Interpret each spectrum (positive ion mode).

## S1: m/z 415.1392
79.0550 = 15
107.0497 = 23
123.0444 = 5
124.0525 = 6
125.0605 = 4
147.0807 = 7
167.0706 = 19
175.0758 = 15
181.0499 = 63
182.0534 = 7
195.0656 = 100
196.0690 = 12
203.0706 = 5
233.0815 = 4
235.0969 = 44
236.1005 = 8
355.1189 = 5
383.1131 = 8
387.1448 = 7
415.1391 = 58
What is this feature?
Composition C22H23O8+; not identified further. RT 12.8 min.
Peaks:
- 415.1391 = C22H23O8+ (precursor)
- 387.1448 = C21H23O7+
- 383.1131 = C21H19O7+
- 355.1189 = C20H19O6+
- 235.0969 = C13H15O4+
- 233.0815 = C13H13O4+
- 203.0706 = C12H11O3+
- 195.0656 = C10H11O4+
- 181.0499 = C9H9O4+
- 175.0758 = C11H11O2+
- 167.0706 = C9H11O3+
- 147.0807 = C10H11O+
- 125.0605 = C7H9O2+
- 123.0444 = C7H7O2+
- 107.0497 = C7H7O+
- 79.0550 = C6H7+

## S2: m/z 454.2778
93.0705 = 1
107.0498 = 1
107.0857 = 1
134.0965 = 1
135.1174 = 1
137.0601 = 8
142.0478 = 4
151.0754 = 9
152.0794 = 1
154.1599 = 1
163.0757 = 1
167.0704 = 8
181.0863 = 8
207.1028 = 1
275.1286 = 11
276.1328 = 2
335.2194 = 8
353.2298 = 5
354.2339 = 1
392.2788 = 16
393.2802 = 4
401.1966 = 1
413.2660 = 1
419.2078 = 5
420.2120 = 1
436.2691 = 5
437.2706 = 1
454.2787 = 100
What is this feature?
Likely formula C22H41NO7 ([M+Na]+, ion C22H41NNaO7+). RT 12.8 min.
Peaks:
- 454.2787 = C22H41NNaO7+ (precursor)
- 436.2691 = C22H39NNaO6+
- 392.2788 = C21H39NNaO4+
- 207.1028 = C12H15O3+
- 181.0863 = C10H13O3+
- 167.0704 = C9H11O3+
- 163.0757 = C10H11O2+
- 154.1599 = C10H20N+
- 151.0754 = C9H11O2+
- 142.0478 = C4H9NNaO3+
- 137.0601 = C8H9O2+
- 135.1174 = C10H15+
- 134.0965 = C9H12N+
- 107.0857 = C8H11+
- 107.0498 = C7H7O+
- 93.0705 = C7H9+

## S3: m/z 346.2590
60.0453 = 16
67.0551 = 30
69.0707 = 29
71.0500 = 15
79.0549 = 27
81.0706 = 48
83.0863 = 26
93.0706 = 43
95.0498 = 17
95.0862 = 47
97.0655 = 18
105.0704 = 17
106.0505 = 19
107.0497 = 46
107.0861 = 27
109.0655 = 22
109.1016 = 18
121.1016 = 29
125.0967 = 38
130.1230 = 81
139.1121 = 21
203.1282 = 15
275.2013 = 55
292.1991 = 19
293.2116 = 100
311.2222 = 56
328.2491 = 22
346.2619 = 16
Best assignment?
Composition C18H36NO5+; not identified further. RT 12.9 min.
Peaks:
- 346.2619 = C18H36NO5+ (precursor)
- 328.2491 = C18H34NO4+
- 311.2222 = C18H31O4+
- 293.2116 = C18H29O3+
- 275.2013 = C18H27O2+
- 203.1282 = C10H19O4+
- 139.1121 = C9H15O+
- 125.0967 = C8H13O+
- 121.1016 = C9H13+
- 109.1016 = C8H13+
- 109.0655 = C7H9O+
- 107.0861 = C8H11+
- 107.0497 = C7H7O+
- 105.0704 = C8H9+
- 97.0655 = C6H9O+
- 95.0862 = C7H11+
- 95.0498 = C6H7O+
- 93.0706 = C7H9+
- 83.0863 = C6H11+
- 81.0706 = C6H9+
- 79.0549 = C6H7+
- 71.0500 = C4H7O+
- 69.0707 = C5H9+
- 67.0551 = C5H7+

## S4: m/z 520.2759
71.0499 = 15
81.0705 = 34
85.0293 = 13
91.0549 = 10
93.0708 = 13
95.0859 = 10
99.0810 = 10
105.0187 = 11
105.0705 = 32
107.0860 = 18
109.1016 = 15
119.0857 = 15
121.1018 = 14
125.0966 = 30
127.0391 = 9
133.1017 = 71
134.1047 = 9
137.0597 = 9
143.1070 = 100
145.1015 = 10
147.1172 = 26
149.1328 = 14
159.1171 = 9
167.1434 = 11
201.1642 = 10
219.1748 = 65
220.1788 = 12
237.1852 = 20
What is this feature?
Composition C24H42NO11+; not identified further. RT 12.9 min.
Peaks:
- 237.1852 = C15H25O2+
- 219.1748 = C15H23O+
- 201.1642 = C15H21+
- 167.1434 = C11H19O+
- 159.1171 = C12H15+
- 149.1328 = C11H17+
- 147.1172 = C11H15+
- 145.1015 = C11H13+
- 143.1070 = C8H15O2+
- 137.0597 = C8H9O2+
- 133.1017 = C10H13+
- 127.0391 = C6H7O3+
- 125.0966 = C8H13O+
- 121.1018 = C9H13+
- 119.0857 = C9H11+
- 109.1016 = C8H13+
- 107.0860 = C8H11+
- 105.0705 = C8H9+
- 105.0187 = C3H5O4+
- 99.0810 = C6H11O+
- 95.0859 = C7H11+
- 93.0708 = C7H9+
- 91.0549 = C7H7+
- 85.0293 = C4H5O2+
- 81.0705 = C6H9+
- 71.0499 = C4H7O+

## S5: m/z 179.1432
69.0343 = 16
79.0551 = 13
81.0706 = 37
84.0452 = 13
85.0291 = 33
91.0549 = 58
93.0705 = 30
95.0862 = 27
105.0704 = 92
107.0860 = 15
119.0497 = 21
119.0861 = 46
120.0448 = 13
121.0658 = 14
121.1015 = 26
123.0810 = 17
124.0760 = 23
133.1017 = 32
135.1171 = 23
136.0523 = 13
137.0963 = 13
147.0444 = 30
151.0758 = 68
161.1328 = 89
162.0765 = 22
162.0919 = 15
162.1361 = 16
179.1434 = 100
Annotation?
Composition C12H19O+; not identified further. RT 12.9 min.
Peaks:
- 179.1434 = C12H19O+ (precursor)
- 161.1328 = C12H17+
- 137.0963 = C9H13O+
- 135.1171 = C10H15+
- 133.1017 = C10H13+
- 123.0810 = C8H11O+
- 121.1015 = C9H13+
- 121.0658 = C8H9O+
- 119.0861 = C9H11+
- 107.0860 = C8H11+
- 105.0704 = C8H9+
- 95.0862 = C7H11+
- 93.0705 = C7H9+
- 91.0549 = C7H7+
- 81.0706 = C6H9+
- 79.0551 = C6H7+
- 69.0343 = C4H5O+

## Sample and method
Sample origin: Cyrtopodium glutiniferum
Mass spectrometer: Q Exactive Plus
Study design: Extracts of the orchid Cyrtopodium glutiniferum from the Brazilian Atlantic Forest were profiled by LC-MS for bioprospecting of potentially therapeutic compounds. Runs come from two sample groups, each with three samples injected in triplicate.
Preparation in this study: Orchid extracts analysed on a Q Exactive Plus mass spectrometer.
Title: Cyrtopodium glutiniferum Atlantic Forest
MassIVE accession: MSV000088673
